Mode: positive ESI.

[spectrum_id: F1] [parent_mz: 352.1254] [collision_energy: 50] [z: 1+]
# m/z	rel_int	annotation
107.0491	11
128.9871	22
134.0599	17
136.0619	1000	C5H6N5+
148.0757	17
176.0707	97	C10H10NO2+
//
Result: Likely formula C14H17N5O6 ([M+H]+, ion C14H18N5O6+).

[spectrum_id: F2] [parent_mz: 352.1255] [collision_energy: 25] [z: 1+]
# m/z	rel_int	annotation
114.0663	11
136.0619	1000	C5H6N5+
176.0707	140	C10H10NO2+
226.0011	11
231.0438	20
290.0351	55
308.1351	38
//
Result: Likely formula C14H17N5O6 ([M+H]+, ion C14H18N5O6+).
Ranked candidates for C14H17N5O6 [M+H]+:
- O=C(O)CCC(=O)Nc1ncnc2c1ncn2C1CC(O)C(CO)O1 (0.10)
- other (0.90)

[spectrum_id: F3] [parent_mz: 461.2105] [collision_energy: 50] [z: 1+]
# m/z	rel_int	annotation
84.0807	32
107.0489	58	C7H7O+
112.0370	118	C3H7NNaO2+
112.0503	78
151.0387	32
153.0523	95	C6H10NaO3+
161.0917	28
202.0923	195
220.1027	41
224.0891	151	C9H15NNaO4+
240.1230	28
242.0996	1000	C9H17NNaO5+
245.9833	29
260.0977	89	C7H18NO9+
325.1220	28
349.7113	28
351.7232	27
364.3535	29
//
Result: Ion formula C18H34N2NaO10+; adduct and structure open.

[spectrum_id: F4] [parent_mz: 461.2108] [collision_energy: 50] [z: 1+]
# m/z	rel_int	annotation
70.0651	34
84.0444	32
84.0807	24
107.0489	42	C7H7O+
112.0371	101	C3H7NNaO2+
112.0507	229
151.0385	29
153.0522	110	C6H10NaO3+
154.0611	33
192.0421	30
202.0925	138
212.0767	22
220.1028	41
224.0893	129	C9H15NNaO4+
242.0999	1000	C9H17NNaO5+
260.0978	73	C7H18NO9+
264.0636	33
276.0534	24
//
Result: Ion formula C18H34N2NaO10+; adduct and structure open.

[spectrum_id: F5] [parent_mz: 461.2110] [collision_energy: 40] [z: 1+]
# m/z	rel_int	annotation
112.0367	31
112.0503	59
153.0520	61	C6H10NaO3+
154.0611	30
193.0457	29
224.0893	61	C9H15NNaO4+
242.0999	1000	C9H17NNaO5+
260.0977	34
263.0795	26
264.0631	56
264.0832	22
265.0665	58	C8H13N2O8+
267.1885	23
285.0682	23
285.1236	38
342.0964	47
381.6737	22
393.7409	22
//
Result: Ion formula C18H34N2NaO10+; adduct and structure open.

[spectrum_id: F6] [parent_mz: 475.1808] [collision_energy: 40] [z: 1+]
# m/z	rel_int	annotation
137.0459	11
152.0320	27
178.2263	17
231.0745	11
249.0850	1000	C10H14N2NaO4+
281.0227	11
439.1464	19
//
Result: Ion formula C20H28N4NaO8+; adduct and structure open. Class: Carboxylic acids and derivatives.

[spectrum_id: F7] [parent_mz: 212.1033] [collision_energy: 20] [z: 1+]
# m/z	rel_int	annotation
70.0651	7
89.0597	9	C4H9O2+
114.0665	17	C4H8N3O+
133.0861	6
137.0347	7
152.0706	6
155.0451	9	C6H7N2O3+
164.0822	16	C8H10N3O+
166.0863	9
166.0975	18	C8H12N3O+
185.1035	10
188.9801	6
189.0433	7
193.9299	8
194.0927	191	C9H12N3O2+
194.1176	8
195.1225	11
212.1030	1000	precursor
//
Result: Likely formula C9H13N3O3 ([M+H]+, ion C9H14N3O3+).

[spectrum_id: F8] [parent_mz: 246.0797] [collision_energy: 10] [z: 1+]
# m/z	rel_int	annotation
135.0807	21	C9H11O+
166.1229	185	C10H16NO+
215.0376	38	C9H11O4S+
241.0260	12
246.0797	1000	precursor
//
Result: Likely formula C10H15NO4S ([M+H]+, ion C10H16NO4S+). Class: Organic sulfuric acids and derivatives.
Ranked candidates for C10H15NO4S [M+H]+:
- CNC(C)Cc1cccc(OS(=O)(=O)O)c1 (in silico) (0.16)
- [4-[2-(methylamino)propyl]phenyl] hydrogen sulfate, CNC(C)Cc1ccc(OS(=O)(=O)O)cc1 (0.11)
- other (0.73)

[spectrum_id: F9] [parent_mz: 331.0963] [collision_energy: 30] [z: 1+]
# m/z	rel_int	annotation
136.0218	20
162.0552	45	C9H8NO2+
163.0630	101	C9H9NO2+•
164.0167	198	C8H6NOS+
164.0709	70	C9H10NO2+
196.0429	782	C9H10NO2S+
205.0318	67	C11H9O2S+
209.0269	51	C10H9O3S+
209.0685	924	C10H11NO4+•
210.0222	1000	C9H8NO3S+
222.0586	113	C11H12NO2S+
242.0485	291	C10H12NO4S+
251.0375	170	C12H11O4S+
268.0641	59	C12H14NO4S+
285.0906	38
308.9004	17
314.0696	57	C13H16NO6S+
331.0965	19	precursor
//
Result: Likely formula C13H18N2O6S ([M+H]+, ion C13H19N2O6S+). Class: Carboxylic acids and derivatives.
Ranked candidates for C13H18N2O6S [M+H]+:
- COc1cc(CC(N)C(=O)O)cc(SCC(N)C(=O)O)c1O (0.34)
- COc1c(O)cc(CC(N)C(=O)O)cc1SCC(N)C(=O)O (in silico) (0.05)
- other (0.61)

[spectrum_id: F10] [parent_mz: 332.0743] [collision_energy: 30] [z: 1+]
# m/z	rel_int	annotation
84.0807	115	C5H10N+
85.0285	310	C4H5O2+
114.0661	120
121.0645	85	C8H9O+
135.0439	154	C8H7O2+
156.0657	90	C7H10NO3+
156.1133	223
163.0002	163	C6H4NaO4+
171.0651	117	C8H11O4+
181.0107	310	C6H6NaO5+
199.0214	1000	C6H8NaO6+
221.0154	187
229.9927	178
272.0142	77
290.8890	100
304.1487	144
308.9002	393
332.0731	95	precursor
//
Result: Likely formula C14H15NO7 ([M+Na]+, ion C14H15NNaO7+). Class: Organooxygen compounds.

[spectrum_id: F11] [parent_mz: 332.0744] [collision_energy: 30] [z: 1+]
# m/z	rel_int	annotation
85.0286	387	C4H5O2+
107.0490	122	C7H7O+
114.0662	81
121.0646	119	C8H9O+
135.0439	127	C8H7O2+
155.0944	211
156.0657	351	C7H10NO3+
156.1130	168
158.9880	151
163.0001	161	C6H4NaO4+
178.2265	106
181.0112	297	C6H6NaO5+
199.0214	1000	C6H8NaO6+
201.0086	92
221.0156	155
252.1001	78
290.8900	78
308.8999	407
//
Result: Likely formula C14H15NO7 ([M+Na]+, ion C14H15NNaO7+). Class: Organooxygen compounds.

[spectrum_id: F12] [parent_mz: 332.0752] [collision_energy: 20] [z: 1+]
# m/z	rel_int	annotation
85.0287	24
134.0274	78
156.0423	67	C8H7NNaO+
156.1133	26
178.2257	32
181.0113	158	C6H6NaO5+
184.9536	43
199.0219	1000	C6H8NaO6+
219.0554	30
248.9014	45
262.9276	25
264.9824	40
267.8722	59
268.0128	24
289.0228	87
290.8904	40
308.9010	189
332.0748	282	precursor
//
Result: Likely formula C14H15NO7 ([M+Na]+, ion C14H15NNaO7+). Class: Organooxygen compounds.

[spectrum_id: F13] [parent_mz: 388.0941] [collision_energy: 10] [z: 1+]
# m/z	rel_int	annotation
182.0245	88
212.0318	191	C10H7NNaO3+
229.0584	32	C10H10N2NaO3+
230.0424	5	C10H9NNaO4+
267.0412	11	C9H12N2NaO4S+
327.0776	15	C15H16N2NaO3S+
371.0678	9	C16H16N2NaO5S+
388.0940	1000	precursor
//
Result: [M+Na]+ of C16H19N3O5S. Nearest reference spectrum Amoxicillin, CC1(C)SC2C(NC(=O)C(N)c3ccc(O)cc3)C(=O)N2C1C(=O)O; the fit is partial, so an isomer is as likely. Class: Organoheterocyclic compounds / Lactams.

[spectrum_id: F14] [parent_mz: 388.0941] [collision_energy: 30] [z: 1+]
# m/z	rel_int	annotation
91.0265	16	C3H4N2Na+
122.0599	134	C7H8NO+ (*C(N)c1ccc(O)cc1)
144.0418	226	C7H7NNaO+
182.0245	1000
189.0634	17
212.0318	479	C10H7NNaO3+
223.0511	27
229.0583	106	C10H10N2NaO3+
253.0585	16	C12H10N2NaO3+
267.0411	44	C9H12N2NaO4S+
282.1213	55	C14H17N3NaO2+
284.1370	28	C14H19N3NaO2+
293.0897	94	C15H14N2NaO3+
316.1092	82	C14H19N3NaO2S+
327.0778	19	C15H16N2NaO3S+
360.0990	20	C15H19N3NaO4S+
371.0673	15	C16H16N2NaO5S+
388.0940	23	precursor
//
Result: Amoxicillin, C16H19N3O5S, [M+Na]+, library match (level 2). SMILES CC1(C)SC2C(NC(=O)C(N)c3ccc(O)cc3)C(=O)N2C1C(=O)O. Compound class: Lactams.

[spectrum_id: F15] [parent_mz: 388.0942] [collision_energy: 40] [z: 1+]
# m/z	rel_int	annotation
91.0268	13
95.0492	12
122.0603	447	C7H8NO+
144.0423	291	C7H7NNaO+
161.0688	15
182.0249	1000
189.0638	17
212.0321	91	C10H7NNaO3+
212.0924	12
229.0587	27	C10H10N2NaO3+
240.0187	22
267.1111	10
271.1081	52	C15H15N2O3+
282.1215	45	C14H17N3NaO2+
293.0900	36	C15H14N2NaO3+
316.1094	30	C14H19N3NaO2S+
//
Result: C16H19N3O5S, [M+Na]+: Amoxicillin or an isomer (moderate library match). CC1(C)SC2C(NC(=O)C(N)c3ccc(O)cc3)C(=O)N2C1C(=O)O. Class: Lactams.

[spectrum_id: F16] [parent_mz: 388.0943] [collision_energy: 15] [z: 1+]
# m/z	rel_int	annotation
144.0423	36	C7H7NNaO+
182.0249	338
212.0321	795	C10H7NNaO3+
223.0515	21
229.0587	121	C10H10N2NaO3+
230.0427	32	C10H9NNaO4+
253.0588	16	C12H10N2NaO3+
267.0414	59	C9H12N2NaO4S+
284.1372	19	C14H19N3NaO2+
293.0901	16	C15H14N2NaO3+
316.1095	17	C14H19N3NaO2S+
327.0778	71	C15H16N2NaO3S+
360.0994	22	C15H19N3NaO4S+
371.0677	47	C16H16N2NaO5S+
388.0942	1000	precursor
//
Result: Neutral formula C16H19N3O5S ([M+Na]+); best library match Amoxicillin, SMILES CC1(C)SC2C(NC(=O)C(N)c3ccc(O)cc3)C(=O)N2C1C(=O)O. (Organoheterocyclic compounds / Lactams).

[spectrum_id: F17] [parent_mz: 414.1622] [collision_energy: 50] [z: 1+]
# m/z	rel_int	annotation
57.0335	14
75.0442	42	C3H7O2+
85.0284	14
136.0619	1000	C5H6N5+
164.0704	13
238.1072	38
//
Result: Likely formula C16H23N5O8 ([M+H]+, ion C16H24N5O8+). Class: Purine nucleosides.
Ranked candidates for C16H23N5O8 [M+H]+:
- CC1OC(OCC2OC(n3cnc4c(N)ncnc43)C(O)C2O)C(O)C(O)C1O (in silico) (0.10)
- CC1OC(OC2C(CO)OC(n3cnc4c(N)ncnc43)C2O)C(O)C(O)C1O (in silico) (0.03)
- other (0.87)

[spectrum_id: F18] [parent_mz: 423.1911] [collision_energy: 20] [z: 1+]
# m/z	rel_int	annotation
74.0602	45	C3H8NO+
84.0446	32
86.0966	68	C5H12N+
132.1021	22
171.0767	54	C7H11N2O3+
191.0488	424
229.0644	97	C9H13N2O3S+
247.0749	59	C9H15N2O4S+
257.0593	67
274.0859	98	C10H16N3O4S+
284.1607	105	C13H22N3O4+
292.0965	1000	C10H18N3O5S+
302.1714	35
310.1071	74	C10H20N3O6S+
322.1435	289	C12H24N3O5S+
334.1432	53	C13H24N3O5S+
405.1811	35
423.1914	528	precursor
//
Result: Likely formula C16H30N4O7S ([M+H]+, ion C16H31N4O7S+).

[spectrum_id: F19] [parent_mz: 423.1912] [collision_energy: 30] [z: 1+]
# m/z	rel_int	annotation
74.0602	226	C3H8NO+
84.0446	105	C4H6NO+
86.0966	189	C5H12N+
120.0115	86	C3H6NO2S+
146.0272	161	C5H8NO2S+
171.0766	117	C7H11N2O3+
174.0221	120	C6H8NO3S+
186.1127	95	C9H16NO3+
190.0171	75	C6H8NO4S+
191.0487	1000
216.0692	65	C9H14NO3S+
229.0643	205	C9H13N2O3S+
233.0956	100	C9H17N2O3S+
257.0594	98
259.1114	61	C11H19N2O3S+
292.0964	246	C10H18N3O5S+
305.1167	83	C12H21N2O5S+
322.1433	257	C12H24N3O5S+
//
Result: Likely formula C16H30N4O7S ([M+H]+, ion C16H31N4O7S+).

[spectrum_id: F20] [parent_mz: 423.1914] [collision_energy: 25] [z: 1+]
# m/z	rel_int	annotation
74.0603	175	C3H8NO+
84.0447	96	C4H6NO+
86.0967	168	C5H12N+
120.0116	75	C3H6NO2S+
146.0273	91	C5H8NO2S+
162.0221	76	C5H8NO3S+
171.0767	123	C7H11N2O3+
190.0171	72	C6H8NO4S+
191.0488	1000
229.0644	218	C9H13N2O3S+
247.0750	78	C9H15N2O4S+
257.0593	133
274.0859	128	C10H16N3O4S+
284.1608	110	C13H22N3O4+
292.0965	782	C10H18N3O5S+
310.1071	84	C10H20N3O6S+
322.1435	402	C12H24N3O5S+
423.1915	246	precursor
//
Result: Likely formula C16H30N4O7S ([M+H]+, ion C16H31N4O7S+).

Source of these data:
Source given for the study: Homo sapiens
Dataset: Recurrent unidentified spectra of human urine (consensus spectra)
